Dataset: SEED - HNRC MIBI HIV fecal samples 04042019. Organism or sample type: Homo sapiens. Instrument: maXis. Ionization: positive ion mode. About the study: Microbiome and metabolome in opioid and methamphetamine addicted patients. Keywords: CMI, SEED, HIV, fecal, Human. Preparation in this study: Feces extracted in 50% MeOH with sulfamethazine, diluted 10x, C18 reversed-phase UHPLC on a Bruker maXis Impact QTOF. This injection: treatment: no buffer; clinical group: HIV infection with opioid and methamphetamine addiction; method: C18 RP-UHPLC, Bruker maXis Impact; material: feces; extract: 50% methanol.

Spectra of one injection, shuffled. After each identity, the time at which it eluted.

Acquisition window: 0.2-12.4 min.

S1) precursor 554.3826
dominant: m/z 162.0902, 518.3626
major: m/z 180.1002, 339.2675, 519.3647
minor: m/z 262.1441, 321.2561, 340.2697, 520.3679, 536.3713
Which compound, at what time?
Ion C34H52NO5+, likely [M+H]+ of C34H51NO5; structure open. Class: Steroids and steroid derivatives. Retention time: 6.0 min.
Annotated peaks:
  162.0902 = C10H12NO+
  180.1002 = C10H14NO2+
  262.1441 = C15H20NO3+
  321.2561 = C24H33+
  339.2675 = C24H35O+
  518.3626 = C34H48NO3+ (loss of 2 H2O)
  536.3713 = C34H50NO4+ (loss of H2O)
Chance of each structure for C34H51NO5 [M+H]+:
  CC(CCC(=O)NCC(CC(=O)O)c1ccccc1)C1CCC2C3CCC4CC(O)CCC4(C)C3CC(O)C12C (in silico), p=0.16
  none of these, p=0.84

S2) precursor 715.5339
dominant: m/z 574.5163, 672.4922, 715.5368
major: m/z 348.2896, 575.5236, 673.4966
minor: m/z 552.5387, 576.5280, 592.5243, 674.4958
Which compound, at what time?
Ion C37H77N2NaO7P+, likely [M+Na]+ of C37H77N2O7P; structure open. Class: Organic phosphoric acids and derivatives. Retention time: 7.0 min.
Annotated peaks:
  592.5243 = C35H71NNaO4+
  672.4922 = C35H72NNaO7P+ (loss of C2H5N)
  715.5368 = C37H77N2NaO7P+ (precursor)

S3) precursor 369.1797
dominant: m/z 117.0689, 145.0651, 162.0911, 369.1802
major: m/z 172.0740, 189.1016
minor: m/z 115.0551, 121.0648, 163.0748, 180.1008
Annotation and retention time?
Ion C21H25N2O4+, likely [M+H]+ of C21H24N2O4; structure open. Retention time: 3.4 min.
Annotated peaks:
  117.0689 = C9H9+
  121.0648 = C8H9O+
  145.0651 = C10H9O+
  162.0911 = C10H12NO+
  163.0748 = C10H11O2+
  172.0740 = C11H10NO+
  180.1008 = C10H14NO2+
  189.1016 = C11H13N2O+
  369.1802 = C21H25N2O4+ (precursor)

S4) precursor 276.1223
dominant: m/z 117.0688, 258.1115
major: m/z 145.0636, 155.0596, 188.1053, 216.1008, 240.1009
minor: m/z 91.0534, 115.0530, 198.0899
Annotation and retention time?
Ion C15H18NO4+, likely [M+H]+ of C15H17NO4; structure open. Retention time: 3.4 min.
Annotated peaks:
  91.0534 = C7H7+
  115.0530 = C9H7+
  117.0688 = C9H9+
  145.0636 = C10H9O+
  188.1053 = C12H14NO+ (loss of C3H4O3)
  198.0899 = C13H12NO+ (loss of C2H6O3)
  216.1008 = C13H14NO2+ (loss of C2H4O2)
  240.1009 = C15H14NO2+ (loss of 2 H2O)
  258.1115 = C15H16NO3+ (loss of H2O)

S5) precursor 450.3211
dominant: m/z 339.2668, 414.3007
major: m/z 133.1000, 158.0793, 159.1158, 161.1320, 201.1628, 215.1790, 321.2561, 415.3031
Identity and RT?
C26H43NO5, [M+H]+: Glycoursodeoxycholic acid or an isomer (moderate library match). C(CC(=O)NCC(=O)O)C(C)C1CCC2C3C(O)CC4CC(O)CCC4(C)C3CCC12C Ambiguous: glycodeoxycholic acid (CC(CCC(=O)NCC(=O)O)C1CCC2C3CCC4CC(O)CCC4(C)C3CC(O)C12C) fits too. Compound class: Steroids and steroid derivatives. Retention time: 5.2 min.
Annotated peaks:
  133.1000 = C10H13+
  158.0793 = C7H12NO3+
  159.1158 = C12H15+
  161.1320 = C12H17+
  201.1628 = C15H21+
  215.1790 = C16H23+
  321.2561 = C24H33+
  339.2668 = C24H35O+
  414.3007 = C26H40NO3+ (loss of 2 H2O)

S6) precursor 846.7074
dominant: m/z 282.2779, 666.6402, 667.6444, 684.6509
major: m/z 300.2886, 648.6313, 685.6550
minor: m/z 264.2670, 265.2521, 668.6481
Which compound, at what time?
Ion C48H96NO10+, likely [M+H]+ of C48H95NO10; structure open. Class: Sphingolipids. Retention time: 8.5 min.
Annotated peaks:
  264.2670 = C18H34N+
  265.2521 = C18H33O+
  282.2779 = C18H36NO+
  300.2886 = C18H38NO2+
  666.6402 = C42H84NO4+
  684.6509 = C42H86NO5+

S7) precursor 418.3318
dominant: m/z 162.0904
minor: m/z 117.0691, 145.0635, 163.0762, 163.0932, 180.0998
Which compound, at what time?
Ion C26H44NO3+, likely [M+H]+ of C26H43NO3; structure open. Retention time: 7.9 min.
Annotated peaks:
  117.0691 = C9H9+
  145.0635 = C10H9O+
  162.0904 = C10H12NO+
  180.0998 = C10H14NO2+

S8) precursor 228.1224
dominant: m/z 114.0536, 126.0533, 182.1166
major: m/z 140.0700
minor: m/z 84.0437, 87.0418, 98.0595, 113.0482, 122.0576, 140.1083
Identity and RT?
Ion C11H18NO4+, likely [M+H]+ of C11H17NO4; structure open. Class: Carboxylic acids and derivatives. Retention time: 3.4 min.
Annotated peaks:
  84.0437 = C4H6NO+
  98.0595 = C5H8NO+
  114.0536 = C5H8NO2+
  126.0533 = C6H8NO2+
  140.0700 = C7H10NO2+ (loss of C4H8O2)
  182.1166 = C10H16NO2+ (loss of CH2O2)

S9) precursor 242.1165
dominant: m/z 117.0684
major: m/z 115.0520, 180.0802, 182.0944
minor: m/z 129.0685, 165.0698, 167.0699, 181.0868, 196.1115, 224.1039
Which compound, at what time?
Composition C15H16NO2+; not identified further. Retention time: 3.0 min.
Annotated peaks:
  115.0520 = C9H7+
  117.0684 = C9H9+
  129.0685 = C10H9+
  165.0698 = C13H9+ (loss of C2H7NO2)
  180.0802 = C13H10N+ (loss of C2H6O2)
  182.0944 = C13H12N+ (loss of C2H4O2)
  196.1115 = C14H14N+ (loss of CH2O2)
  224.1039 = C15H14NO+ (loss of H2O)

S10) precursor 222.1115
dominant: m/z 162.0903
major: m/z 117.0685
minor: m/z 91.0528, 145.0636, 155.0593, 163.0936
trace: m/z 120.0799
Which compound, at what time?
Ion C12H16NO3+, likely [M+H]+ of C12H15NO3; structure open. Retention time: 2.7 min.
Annotated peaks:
  91.0528 = C7H7+
  117.0685 = C9H9+
  120.0799 = C8H10N+
  145.0636 = C10H9O+ (loss of C2H7NO2)
  162.0903 = C10H12NO+ (loss of C2H4O2)
Chance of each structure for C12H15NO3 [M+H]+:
  4-acetamido-3-phenylbutanoic acid, CC(=O)NCC(CC(=O)O)c1ccccc1, p=0.19
  none of these, p=0.81

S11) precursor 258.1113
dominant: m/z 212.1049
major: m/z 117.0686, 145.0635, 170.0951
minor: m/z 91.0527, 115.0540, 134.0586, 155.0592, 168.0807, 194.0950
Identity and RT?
Ion C15H16NO3+, likely [M+H]+ of C15H15NO3; structure open. Retention time: 4.4 min.
Annotated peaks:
  91.0527 = C7H7+
  115.0540 = C9H7+
  117.0686 = C9H9+
  134.0586 = C8H8NO+
  145.0635 = C10H9O+
  168.0807 = C12H10N+ (loss of C3H6O3)
  170.0951 = C12H12N+ (loss of C3H4O3)
  194.0950 = C14H12N+ (loss of CH2O2 + H2O)
  212.1049 = C14H14NO+ (loss of CH2O2)

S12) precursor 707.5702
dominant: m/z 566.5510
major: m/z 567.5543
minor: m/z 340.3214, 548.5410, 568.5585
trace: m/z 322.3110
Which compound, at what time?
[M+H]+ of PE-Cer 36:0;O3, C38H79N2O7P. Retention time: 8.2 min.
Annotated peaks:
  322.3110 = C21H40NO+
  340.3214 = C21H42NO2+

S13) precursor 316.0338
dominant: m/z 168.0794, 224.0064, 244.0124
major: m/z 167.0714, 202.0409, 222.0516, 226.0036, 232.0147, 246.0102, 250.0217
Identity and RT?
Neutral formula C14H9ClF3NO2 ([M+H]+); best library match Efavirenz, SMILES O=C1Nc2ccc(Cl)cc2C(C#CC2CC2)(C(F)(F)F)O1. Stereochemistry is not determined. Class: Benzoxazines. Retention time: 5.9 min.
Annotated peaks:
  168.0794 = C12H10N+
  222.0516 = C12H7F3N+ (loss of C2H3ClO2)
  226.0036 = C10H6ClFNO2+ (loss of C4H4F2)
  232.0147 = C12H7ClNO2+ (loss of C2H3F3)
  244.0124 = C11H6ClF3N+ (loss of C3H4O2)
